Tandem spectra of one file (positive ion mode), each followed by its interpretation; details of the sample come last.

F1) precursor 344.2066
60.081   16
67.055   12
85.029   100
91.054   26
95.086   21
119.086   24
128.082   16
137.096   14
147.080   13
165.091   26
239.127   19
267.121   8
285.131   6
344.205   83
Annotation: CAR 10:2;O2, C17H29NO6, [M+H]+; acylcarnitine by its class-specific fragments. Eluted at 494 s.
Fragment ions: 60.081 C3H10N+; 67.055 C5H7+; 85.029 C4H5O2+; 91.054 C7H7+; 95.086 C7H11+; 119.086 C9H11+; 137.096 C9H13O+; 147.080 C10H11O+ (C7H19NO5 lost); 165.091 C10H13O2+ (C7H17NO4 lost); 239.127 C13H19O4+ (C4H11NO2 lost); 344.205 precursor

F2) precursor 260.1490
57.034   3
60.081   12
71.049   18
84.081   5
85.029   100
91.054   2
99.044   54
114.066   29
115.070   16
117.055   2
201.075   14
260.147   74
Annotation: acylcarnitine; CAR 5:1;O; C12H21NO5; [M+H]+. Only the carbons, unsaturation and extra oxygens of the chain are known. Eluted at 517 s.
Fragment ions: 60.081 C3H10N+; 71.049 C4H7O+ (C8H15NO4 lost); 84.081 C5H10N+ (C7H12O5 lost); 85.029 C4H5O2+ (C8H17NO3 lost); 99.044 C5H7O2+ (C7H15NO3 lost); 201.075 C9H13O5+ (C3H9N lost); 260.147 precursor

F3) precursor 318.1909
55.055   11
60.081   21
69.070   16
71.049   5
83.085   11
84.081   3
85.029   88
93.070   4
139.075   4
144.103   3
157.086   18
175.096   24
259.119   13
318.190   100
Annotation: Fragments are those of a acylcarnitine. Mass fits CAR 8:1;O2, C15H27NO6, as [M+H]+. Eluted at 520 s.
Fragment ions: 55.055 C4H7+; 60.081 C3H10N+; 69.070 C5H9+; 71.049 C4H7O+; 83.085 C6H11+; 85.029 C4H5O2+; 93.070 C7H9+; 157.086 C8H13O3+ (C7H15NO3 lost); 175.096 C8H15O4+ (C7H13NO2 lost); 318.190 precursor

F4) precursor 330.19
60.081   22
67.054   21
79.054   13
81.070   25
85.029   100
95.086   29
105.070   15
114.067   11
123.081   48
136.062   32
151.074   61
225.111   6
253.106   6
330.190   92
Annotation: Lipid: CAR 9:2;O2 (C16H27NO6, [M+H]+). Eluted at 525 s.
Fragment ions: 60.081 C3H10N+; 67.054 C5H7+; 79.054 C6H7+; 81.070 C6H9+; 85.029 C4H5O2+; 95.086 C7H11+; 105.070 C8H9+; 123.081 C8H11O+; 225.111 C12H17O4+ (C4H11NO2 lost); 330.190 precursor

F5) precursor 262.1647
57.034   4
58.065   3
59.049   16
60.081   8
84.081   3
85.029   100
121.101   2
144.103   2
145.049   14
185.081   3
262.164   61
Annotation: Level 3: CAR 5:0;O | C12H23NO5 | [M+H]+. Eluted at 553 s.
Fragment ions: 57.034 C3H5O+; 59.049 C3H7O+; 60.081 C3H10N+; 85.029 C4H5O2+ (C8H19NO3 lost); 145.049 C6H9O4+ (C6H15NO lost); 262.164 precursor

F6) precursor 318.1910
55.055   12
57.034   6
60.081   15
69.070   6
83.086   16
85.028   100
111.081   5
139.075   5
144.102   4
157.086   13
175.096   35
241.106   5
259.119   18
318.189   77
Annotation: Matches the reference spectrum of Suberoyl-L-carnitine. Formula C15H27NO6, ion [M+H]+, structure C[N+](C)(C)C(CCC(=O)[O-])OC(=O)CCCCCCC(=O)O. Eluted at 556 s.
Fragment ions: 60.081 C3H10N+ protonated trimethylamine; 69.070 C5H9+; 83.086 C6H11+; 85.028 C4H5O2+; 111.081 C7H11O+; 139.075 C8H11O2+ (C7H17NO4 lost); 144.102 C7H14NO2+ (piece *C(CCC(=O)[O-])[N+](C)(C)C); 157.086 C8H13O3+ (piece *C(=O)CCCCCCC(=O)O); 175.096 C8H15O4+ (piece *OC(=O)CCCCCCC(=O)O); 241.106 C12H17O5+ (C3H11NO lost); 318.189 precursor

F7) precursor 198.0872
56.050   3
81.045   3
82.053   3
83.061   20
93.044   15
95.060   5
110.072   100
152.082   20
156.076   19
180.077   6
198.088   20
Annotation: [M+H]+, C8H11N3O3, CC(=O)NC(Cc1cnc[nH]1)C(=O)O, N-Acetylhistidine [level 2]. Belongs to Organic acids and derivatives / Carboxylic acids and derivatives. Eluted at 564 s.
Fragment ions: 56.050 C3H6N+ (C5H6N2O3 lost); 81.045 C4H5N2+ (piece *Cc1cnc[nH]1); 83.061 C4H7N2+ (piece *Cc1cnc[nH]1); 93.044 C5H5N2+ (C3H7NO3 lost); 95.060 C5H7N2+ (C3H5NO3 lost); 110.072 C5H8N3+ histidine immonium; 152.082 C7H10N3O+ (CH2O2 lost); 156.076 C6H10N3O2+ (C2H2O lost); 180.077 C8H10N3O2+ (H2O lost); 198.088 precursor

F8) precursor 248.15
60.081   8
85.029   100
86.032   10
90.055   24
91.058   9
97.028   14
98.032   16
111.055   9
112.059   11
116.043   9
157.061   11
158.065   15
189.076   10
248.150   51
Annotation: [M+H]+ of CAR 4:0;O, C11H21NO5 (rule-based lipid annotation). The places of the oxygens and of any double bond are not determined. Eluted at 575 s.
Fragment ions: 60.081 C3H10N+ (C8H12O5 lost); 85.029 C4H5O2+ (C7H17NO3 lost); 90.055 C3H8NO2+ (C8H14O3 lost); 97.028 C5H5O2+ (C6H17NO3 lost); 189.076 C8H13O5+ (C3H9N lost); 248.150 precursor

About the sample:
Organism or sample type: Homo sapiens
Mass spectrometer: Q Exactive
Study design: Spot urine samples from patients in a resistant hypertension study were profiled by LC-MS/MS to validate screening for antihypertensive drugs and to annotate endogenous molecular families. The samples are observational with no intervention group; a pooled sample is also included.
Extract: chloroform/methanol/water (1:3:1)
Method: pHILIC, Q Exactive, positive mode MS/MS
Clinical group: resistant hypertension patients
Smoking: NonSmoker
Material: urine
Data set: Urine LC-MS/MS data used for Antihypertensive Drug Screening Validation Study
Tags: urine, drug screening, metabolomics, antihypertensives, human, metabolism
